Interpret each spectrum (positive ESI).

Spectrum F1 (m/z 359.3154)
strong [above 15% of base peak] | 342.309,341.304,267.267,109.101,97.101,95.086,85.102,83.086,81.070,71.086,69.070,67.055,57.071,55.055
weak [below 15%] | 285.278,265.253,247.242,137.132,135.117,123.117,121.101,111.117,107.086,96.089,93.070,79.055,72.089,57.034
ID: C21H43O4+; most likely C21H42O4 as [M+H]+. No structure assigned. Class: Glycerolipids. It comes off at 0.0 min.
Peak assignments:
  m/z 55.055 C4H7+
  m/z 57.034 C3H5O+
  m/z 57.071 C4H9+
  m/z 67.055 C5H7+
  m/z 69.070 C5H9+
  m/z 71.086 C5H11+
  m/z 79.055 C6H7+
  m/z 81.070 C6H9+
  m/z 83.086 C6H11+
  m/z 85.102 C6H13+
  m/z 93.070 C7H9+
  m/z 95.086 C7H11+
  m/z 97.101 C7H13+
  m/z 107.086 C8H11+
  m/z 109.101 C8H13+
  m/z 111.117 C8H15+
  m/z 121.101 C9H13+
  m/z 123.117 C9H15+
  m/z 247.242 C18H31+
  m/z 265.253 C18H33O+
  m/z 285.278 C18H37O2+
  m/z 341.304 C21H41O3+

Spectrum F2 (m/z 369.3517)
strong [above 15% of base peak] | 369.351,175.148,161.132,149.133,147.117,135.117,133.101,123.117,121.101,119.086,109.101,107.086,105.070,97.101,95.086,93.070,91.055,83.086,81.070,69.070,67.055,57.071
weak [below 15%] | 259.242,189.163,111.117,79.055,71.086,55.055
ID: The ion is C27H45+. It comes off at 0.2 min.
Peak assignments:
  m/z 55.055 C4H7+
  m/z 57.071 C4H9+
  m/z 67.055 C5H7+
  m/z 69.070 C5H9+
  m/z 71.086 C5H11+
  m/z 79.055 C6H7+
  m/z 81.070 C6H9+
  m/z 83.086 C6H11+
  m/z 91.055 C7H7+
  m/z 93.070 C7H9+
  m/z 95.086 C7H11+
  m/z 97.101 C7H13+
  m/z 105.070 C8H9+
  m/z 107.086 C8H11+
  m/z 109.101 C8H13+
  m/z 111.117 C8H15+
  m/z 119.086 C9H11+
  m/z 121.101 C9H13+
  m/z 123.117 C9H15+
  m/z 133.101 C10H13+
  m/z 135.117 C10H15+
  m/z 147.117 C11H15+
  m/z 149.133 C11H17+
  m/z 161.132 C12H17+
  m/z 175.148 C13H19+
  m/z 189.163 C14H21+
  m/z 259.242 C19H31+
  m/z 369.351 C27H45+ (precursor)

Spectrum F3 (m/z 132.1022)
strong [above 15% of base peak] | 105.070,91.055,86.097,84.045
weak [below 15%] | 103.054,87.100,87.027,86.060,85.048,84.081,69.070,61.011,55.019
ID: C6H14NO2+; most likely C6H13NO2 as [M+H]+. No structure assigned. It comes off at 0.2 min.
Chance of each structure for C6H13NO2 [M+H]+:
  Leucine, CC(C)CC(N)C(=O)O 31%
  Isoleucine, CCC(C)C(N)C(=O)O 11%
  other 58%
Peak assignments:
  m/z 69.070 C5H9+
  m/z 84.045 C4H6NO+
  m/z 84.081 C5H10N+
  m/z 86.060 C4H8NO+
  m/z 86.097 C5H12N+

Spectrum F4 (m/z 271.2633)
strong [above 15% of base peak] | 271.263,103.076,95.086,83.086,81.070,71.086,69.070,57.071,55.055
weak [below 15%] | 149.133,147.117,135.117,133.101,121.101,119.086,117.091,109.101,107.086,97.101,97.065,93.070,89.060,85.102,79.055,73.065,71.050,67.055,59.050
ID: C17H35O2+; most likely C17H34O2 as [M+H]+. No structure assigned. It comes off at 0.2 min.
Chance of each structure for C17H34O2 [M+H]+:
  Methyl hexadecanoate, CCCCCCCCCCCCCCCC(=O)OC 19%
  other 81%
Peak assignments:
  m/z 55.055 C4H7+
  m/z 57.071 C4H9+
  m/z 59.050 C3H7O+
  m/z 67.055 C5H7+
  m/z 69.070 C5H9+
  m/z 71.050 C4H7O+
  m/z 71.086 C5H11+
  m/z 73.065 C4H9O+
  m/z 79.055 C6H7+
  m/z 81.070 C6H9+
  m/z 83.086 C6H11+
  m/z 85.102 C6H13+
  m/z 93.070 C7H9+
  m/z 95.086 C7H11+
  m/z 97.065 C6H9O+
  m/z 97.101 C7H13+
  m/z 103.076 C5H11O2+
  m/z 107.086 C8H11+
  m/z 109.101 C8H13+
  m/z 117.091 C6H13O2+
  m/z 121.101 C9H13+
  m/z 135.117 C10H15+
  m/z 149.133 C11H17+
  m/z 271.263 C17H35O2+ (precursor)

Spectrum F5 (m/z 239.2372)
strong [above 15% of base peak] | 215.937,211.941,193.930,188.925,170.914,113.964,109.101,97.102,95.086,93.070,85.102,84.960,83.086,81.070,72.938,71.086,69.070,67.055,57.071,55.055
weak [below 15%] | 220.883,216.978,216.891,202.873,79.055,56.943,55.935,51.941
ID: The ion is C16H31O+. Class: Fatty Acyls. It comes off at 0.2 min.
Peak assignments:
  m/z 55.055 C4H7+
  m/z 57.071 C4H9+
  m/z 67.055 C5H7+
  m/z 69.070 C5H9+
  m/z 71.086 C5H11+
  m/z 79.055 C6H7+
  m/z 81.070 C6H9+
  m/z 83.086 C6H11+
  m/z 85.102 C6H13+
  m/z 93.070 C7H9+
  m/z 95.086 C7H11+
  m/z 97.102 C7H13+
  m/z 109.101 C8H13+

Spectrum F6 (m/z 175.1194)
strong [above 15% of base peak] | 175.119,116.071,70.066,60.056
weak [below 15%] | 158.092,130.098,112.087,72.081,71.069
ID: Level 2: Arginine | C6H14N4O2 | [M+H]+ | N=C(N)NCCCC(N)C(=O)O. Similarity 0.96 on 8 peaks. It comes off at 0.2 min.
Peak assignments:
  m/z 70.066 C4H8N+
  m/z 72.081 C4H10N+
  m/z 112.087 C5H10N3+
  m/z 116.071 C5H10NO2+ (piece *CCCC(N)C(=O)O)
  m/z 130.098 C5H12N3O+
  m/z 158.092 C6H12N3O2+
  m/z 175.119 C6H15N4O2+ (precursor)

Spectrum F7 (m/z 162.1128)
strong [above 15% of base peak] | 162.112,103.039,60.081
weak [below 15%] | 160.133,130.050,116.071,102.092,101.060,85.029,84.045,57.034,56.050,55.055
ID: The ion is C7H16NO3+. It comes off at 0.3 min.
Peak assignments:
  m/z 56.050 C3H6N+
  m/z 60.081 C3H10N+
  m/z 84.045 C4H6NO+
  m/z 85.029 C4H5O2+
  m/z 101.060 C5H9O2+
  m/z 102.092 C5H12NO+
  m/z 103.039 C4H7O3+
  m/z 116.071 C5H10NO2+
  m/z 162.112 C7H16NO3+ (precursor)

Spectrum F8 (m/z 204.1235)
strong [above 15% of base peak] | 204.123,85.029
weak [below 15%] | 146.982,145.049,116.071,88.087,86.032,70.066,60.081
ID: [M]+, C9H18NO4, CC(=O)OC(CC(=O)O)C[N+](C)(C)C, Acetylcarnitine [level 2]. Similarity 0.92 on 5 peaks. It comes off at 0.3 min.
Peak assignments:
  m/z 60.081 C3H10N+ protonated trimethylamine
  m/z 85.029 C4H5O2+ acylcarnitine marker
  m/z 145.049 C6H9O4+ (piece *CC(CC(=O)O)OC(C)=O)
  m/z 204.123 C9H18NO4+ (precursor)

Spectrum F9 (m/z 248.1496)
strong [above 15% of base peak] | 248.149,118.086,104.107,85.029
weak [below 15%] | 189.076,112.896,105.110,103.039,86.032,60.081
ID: Fragments are those of a acylcarnitine. Mass fits CAR 4:0;O, C11H21NO5, as [M+H]+. It comes off at 0.3 min.
Peak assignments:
  m/z 60.081 C3H10N+
  m/z 85.029 C4H5O2+
  m/z 103.039 C4H7O3+
  m/z 104.107 C5H14NO+
  m/z 118.086 C5H12NO2+
  m/z 189.076 C8H13O5+
  m/z 248.149 C11H22NO5+ (precursor)

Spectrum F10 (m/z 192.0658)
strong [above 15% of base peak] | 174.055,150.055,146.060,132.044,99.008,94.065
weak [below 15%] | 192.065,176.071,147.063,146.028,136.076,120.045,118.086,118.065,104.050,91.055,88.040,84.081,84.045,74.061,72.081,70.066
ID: The ion is C10H10NO3+. It comes off at 0.4 min.
Peak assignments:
  m/z 94.065 C6H8N+
  m/z 99.008 C4H3O3+
  m/z 104.050 C7H6N+
  m/z 118.065 C8H8N+
  m/z 132.044 C8H6NO+
  m/z 146.060 C9H8NO+
  m/z 150.055 C8H8NO2+
  m/z 174.055 C10H8NO2+
  m/z 192.065 C10H10NO3+ (precursor)

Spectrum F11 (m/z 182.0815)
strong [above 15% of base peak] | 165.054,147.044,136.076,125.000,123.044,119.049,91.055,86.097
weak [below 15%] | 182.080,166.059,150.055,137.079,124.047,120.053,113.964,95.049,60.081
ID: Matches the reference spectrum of Tyrosine. Formula C9H11NO3, ion [M+H]+, structure NC(Cc1ccc(O)cc1)C(=O)O. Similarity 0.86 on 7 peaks. It comes off at 0.5 min.
Peak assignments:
  m/z 91.055 C7H7+
  m/z 95.049 C6H7O+
  m/z 119.049 C8H7O+
  m/z 123.044 C7H7O2+
  m/z 136.076 C8H10NO+
  m/z 147.044 C9H7O2+
  m/z 165.054 C9H9O3+
  m/z 182.080 C9H12NO3+ (precursor)

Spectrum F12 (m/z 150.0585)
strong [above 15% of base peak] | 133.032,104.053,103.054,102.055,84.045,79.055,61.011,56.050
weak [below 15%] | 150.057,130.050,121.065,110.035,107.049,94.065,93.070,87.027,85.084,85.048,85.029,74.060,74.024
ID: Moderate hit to Methionine, NC(CCSC)C(=O)O; C5H11NO2S as [M+H]+. The formula is firmer than the structure. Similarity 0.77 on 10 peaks. It comes off at 0.5 min.
Peak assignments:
  m/z 56.050 C3H6N+
  m/z 61.011 C2H5S+
  m/z 74.024 C2H4NO2+
  m/z 74.060 C3H8NO+
  m/z 84.045 C4H6NO+
  m/z 85.029 C4H5O2+
  m/z 87.027 C4H7S+
  m/z 102.055 C4H8NO2+
  m/z 104.053 C4H10NS+
  m/z 133.032 C5H9O2S+

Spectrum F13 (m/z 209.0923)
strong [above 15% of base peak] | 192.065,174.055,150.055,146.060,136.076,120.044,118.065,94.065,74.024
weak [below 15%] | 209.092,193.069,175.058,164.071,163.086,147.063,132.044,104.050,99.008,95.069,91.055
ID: Level 2: Kynurenine | C10H12N2O3 | [M+H]+ | Nc1ccccc1C(=O)CC(N)C(=O)O. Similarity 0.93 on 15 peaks. It comes off at 0.6 min.
Peak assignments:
  m/z 74.024 C2H4NO2+
  m/z 94.065 C6H8N+ (piece *c1ccccc1N)
  m/z 99.008 C4H3O3+
  m/z 104.050 C7H6N+
  m/z 118.065 C8H8N+
  m/z 120.044 C7H6NO+ (piece *C(=O)c1ccccc1N)
  m/z 132.044 C8H6NO+
  m/z 136.076 C8H10NO+ (piece *CC(=O)c1ccccc1N)
  m/z 146.060 C9H8NO+
  m/z 150.055 C8H8NO2+
  m/z 163.086 C9H11N2O+
  m/z 164.071 C9H10NO2+
  m/z 174.055 C10H8NO2+
  m/z 192.065 C10H10NO3+
  m/z 209.092 C10H13N2O3+ (precursor)

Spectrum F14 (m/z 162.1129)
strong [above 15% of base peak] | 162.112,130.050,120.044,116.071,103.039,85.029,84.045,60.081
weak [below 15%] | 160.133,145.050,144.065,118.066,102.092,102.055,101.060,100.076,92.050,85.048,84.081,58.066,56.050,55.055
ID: The ion is C7H16NO3+. It comes off at 0.6 min.
Peak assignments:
  m/z 56.050 C3H6N+
  m/z 60.081 C3H10N+
  m/z 84.045 C4H6NO+
  m/z 84.081 C5H10N+
  m/z 85.029 C4H5O2+
  m/z 100.076 C5H10NO+
  m/z 101.060 C5H9O2+
  m/z 102.055 C4H8NO2+
  m/z 102.092 C5H12NO+
  m/z 103.039 C4H7O3+
  m/z 116.071 C5H10NO2+
  m/z 162.112 C7H16NO3+ (precursor)

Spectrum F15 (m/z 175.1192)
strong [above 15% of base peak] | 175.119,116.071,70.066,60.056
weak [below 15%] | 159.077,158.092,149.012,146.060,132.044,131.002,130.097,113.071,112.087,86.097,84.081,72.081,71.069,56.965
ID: Tentative: Arginine (C6H14N4O2, [M+H]+), N=C(N)NCCCC(N)C(=O)O, or a close isomer. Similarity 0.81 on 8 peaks. It comes off at 0.6 min.
Peak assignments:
  m/z 70.066 C4H8N+
  m/z 72.081 C4H10N+
  m/z 112.087 C5H10N3+
  m/z 116.071 C5H10NO2+
  m/z 130.097 C5H12N3O+
  m/z 158.092 C6H12N3O2+
  m/z 175.119 C6H15N4O2+ (precursor)

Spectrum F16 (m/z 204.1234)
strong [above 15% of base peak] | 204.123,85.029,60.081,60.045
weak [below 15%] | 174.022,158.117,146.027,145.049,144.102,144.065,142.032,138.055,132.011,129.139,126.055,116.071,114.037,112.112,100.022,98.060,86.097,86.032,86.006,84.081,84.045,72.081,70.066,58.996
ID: The ion is C9H18NO4+. It comes off at 0.6 min.
Peak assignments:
  m/z 60.045 C2H6NO+
  m/z 60.081 C3H10N+
  m/z 70.066 C4H8N+
  m/z 84.045 C4H6NO+
  m/z 84.081 C5H10N+
  m/z 85.029 C4H5O2+
  m/z 86.097 C5H12N+
  m/z 112.112 C7H14N+
  m/z 126.055 C6H8NO2+
  m/z 138.055 C7H8NO2+
  m/z 144.065 C6H10NO3+
  m/z 145.049 C6H9O4+
  m/z 158.117 C8H16NO2+
  m/z 204.123 C9H18NO4+ (precursor)

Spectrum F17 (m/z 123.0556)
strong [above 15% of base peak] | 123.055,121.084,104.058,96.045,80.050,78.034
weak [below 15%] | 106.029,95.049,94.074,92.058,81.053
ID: [M+H]+ of C6H6N2O: Nicotinamide, NC(=O)c1cccnc1. It comes off at 0.7 min.
Chance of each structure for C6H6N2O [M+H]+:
  Nicotinamide, NC(=O)c1cccnc1 98%
  other 2%
Peak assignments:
  m/z 78.034 C5H4N+
  m/z 80.050 C5H6N+
  m/z 96.045 C5H6NO+
  m/z 106.029 C6H4NO+
  m/z 123.055 C6H7N2O+ (precursor)

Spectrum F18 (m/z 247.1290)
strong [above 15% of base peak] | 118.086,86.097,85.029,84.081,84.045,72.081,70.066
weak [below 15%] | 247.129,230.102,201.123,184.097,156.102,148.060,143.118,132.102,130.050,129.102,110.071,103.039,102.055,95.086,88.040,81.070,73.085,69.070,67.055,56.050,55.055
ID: C10H19N2O5+; most likely C10H18N2O5 as [M+H]+. No structure assigned. It comes off at 0.7 min.
Chance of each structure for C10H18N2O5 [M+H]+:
  gamma-glutamylvaline, CC(C)C(NC(=O)CCC(N)C(=O)O)C(=O)O 36%
  H-glu-val-oh, CC(C)C(NC(=O)C(N)CCC(=O)O)C(=O)O 5%
  2-amino-5-[[(1S)-1-carboxybutyl]amino]-5-oxopentanoic acid, CCCC(NC(=O)CCC(N)C(=O)O)C(=O)O 5%
  other 54%
Peak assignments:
  m/z 55.055 C4H7+
  m/z 67.055 C5H7+
  m/z 70.066 C4H8N+
  m/z 72.081 C4H10N+
  m/z 81.070 C6H9+
  m/z 84.045 C4H6NO+
  m/z 84.081 C5H10N+
  m/z 85.029 C4H5O2+
  m/z 86.097 C5H12N+
  m/z 88.040 C3H6NO2+
  m/z 102.055 C4H8NO2+
  m/z 118.086 C5H12NO2+
  m/z 129.102 C6H13N2O+
  m/z 130.050 C5H8NO3+
  m/z 148.060 C5H10NO4+
  m/z 184.097 C9H14NO3+
  m/z 201.123 C9H17N2O3+
  m/z 230.102 C10H16NO5+
  m/z 247.129 C10H19N2O5+ (precursor)

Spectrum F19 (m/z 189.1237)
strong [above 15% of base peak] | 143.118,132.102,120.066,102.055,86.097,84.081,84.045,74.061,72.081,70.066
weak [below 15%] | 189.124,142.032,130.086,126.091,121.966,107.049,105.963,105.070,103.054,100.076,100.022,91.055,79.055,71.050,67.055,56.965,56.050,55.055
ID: C8H17N2O3+; most likely C8H16N2O3 as [M+H]+. No structure assigned. It comes off at 0.7 min.
Peak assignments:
  m/z 55.055 C4H7+
  m/z 56.050 C3H6N+
  m/z 67.055 C5H7+
  m/z 70.066 C4H8N+
  m/z 71.050 C4H7O+
  m/z 72.081 C4H10N+
  m/z 74.061 C3H8NO+
  m/z 79.055 C6H7+
  m/z 84.045 C4H6NO+
  m/z 84.081 C5H10N+
  m/z 86.097 C5H12N+
  m/z 91.055 C7H7+
  m/z 100.076 C5H10NO+
  m/z 102.055 C4H8NO2+
  m/z 107.049 C7H7O+
  m/z 120.066 C4H10NO3+
  m/z 126.091 C7H12NO+
  m/z 130.086 C6H12NO2+
  m/z 132.102 C6H14NO2+
  m/z 143.118 C7H15N2O+
  m/z 189.124 C8H17N2O3+ (precursor)

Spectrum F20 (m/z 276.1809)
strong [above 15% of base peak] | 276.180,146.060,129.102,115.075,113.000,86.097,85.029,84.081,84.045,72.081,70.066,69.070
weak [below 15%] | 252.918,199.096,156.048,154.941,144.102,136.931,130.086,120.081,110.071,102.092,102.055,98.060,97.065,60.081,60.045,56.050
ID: Fragments are those of a acylcarnitine. Mass fits CAR 6:0;O, C13H25NO5, as [M+H]+. It comes off at 0.7 min.
Peak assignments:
  m/z 56.050 C3H6N+
  m/z 60.045 C2H6NO+
  m/z 60.081 C3H10N+
  m/z 69.070 C5H9+
  m/z 70.066 C4H8N+
  m/z 72.081 C4H10N+
  m/z 84.045 C4H6NO+
  m/z 84.081 C5H10N+
  m/z 85.029 C4H5O2+
  m/z 86.097 C5H12N+
  m/z 97.065 C6H9O+
  m/z 98.060 C5H8NO+
  m/z 102.055 C4H8NO2+
  m/z 102.092 C5H12NO+
  m/z 115.075 C6H11O2+
  m/z 120.081 C8H10N+
  m/z 130.086 C6H12NO2+
  m/z 144.102 C7H14NO2+
  m/z 146.060 C9H8NO+
  m/z 276.180 C13H26NO5+ (precursor)

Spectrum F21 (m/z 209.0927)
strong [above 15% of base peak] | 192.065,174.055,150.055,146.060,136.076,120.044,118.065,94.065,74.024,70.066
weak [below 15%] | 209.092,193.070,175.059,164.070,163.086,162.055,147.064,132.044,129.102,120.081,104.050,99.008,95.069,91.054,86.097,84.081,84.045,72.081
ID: [M+H]+ of Kynurenine (C10H12N2O3); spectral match. C(C(=O)c1ccccc1N)C(N)C(=O)O. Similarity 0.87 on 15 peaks. It comes off at 0.8 min.
Peak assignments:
  m/z 74.024 C2H4NO2+
  m/z 94.065 C6H8N+ (piece *c1ccccc1N)
  m/z 99.008 C4H3O3+
  m/z 104.050 C7H6N+
  m/z 118.065 C8H8N+
  m/z 120.044 C7H6NO+ (piece *C(=O)c1ccccc1N)
  m/z 132.044 C8H6NO+
  m/z 136.076 C8H10NO+ (piece *CC(=O)c1ccccc1N)
  m/z 146.060 C9H8NO+
  m/z 150.055 C8H8NO2+
  m/z 163.086 C9H11N2O+
  m/z 174.055 C10H8NO2+
  m/z 192.065 C10H10NO3+
  m/z 209.092 C10H13N2O3+ (precursor)

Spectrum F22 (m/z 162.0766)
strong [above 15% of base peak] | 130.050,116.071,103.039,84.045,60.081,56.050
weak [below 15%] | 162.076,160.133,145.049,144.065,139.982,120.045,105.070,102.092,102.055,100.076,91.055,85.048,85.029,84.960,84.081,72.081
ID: C6H11NO4, [M+H]+: Glutamic acid gamma methyl ester or an isomer (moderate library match). COC(=O)CCC(N)C(=O)O. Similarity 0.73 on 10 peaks. It comes off at 0.8 min.
Peak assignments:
  m/z 56.050 C3H6N+
  m/z 84.045 C4H6NO+
  m/z 85.029 C4H5O2+
  m/z 102.055 C4H8NO2+
  m/z 103.039 C4H7O3+
  m/z 116.071 C5H10NO2+
  m/z 130.050 C5H8NO3+
  m/z 144.065 C6H10NO3+
  m/z 145.049 C6H9O4+
  m/z 162.076 C6H12NO4+ (precursor)

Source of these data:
Sample origin: Mus musculus
Mass spectrometer: Q Exactive Plus
Health: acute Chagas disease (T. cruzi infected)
Time: 10 days of treatment
Intestine segment position: A
Treatment: vehicle
Material: large intestine tissue
Data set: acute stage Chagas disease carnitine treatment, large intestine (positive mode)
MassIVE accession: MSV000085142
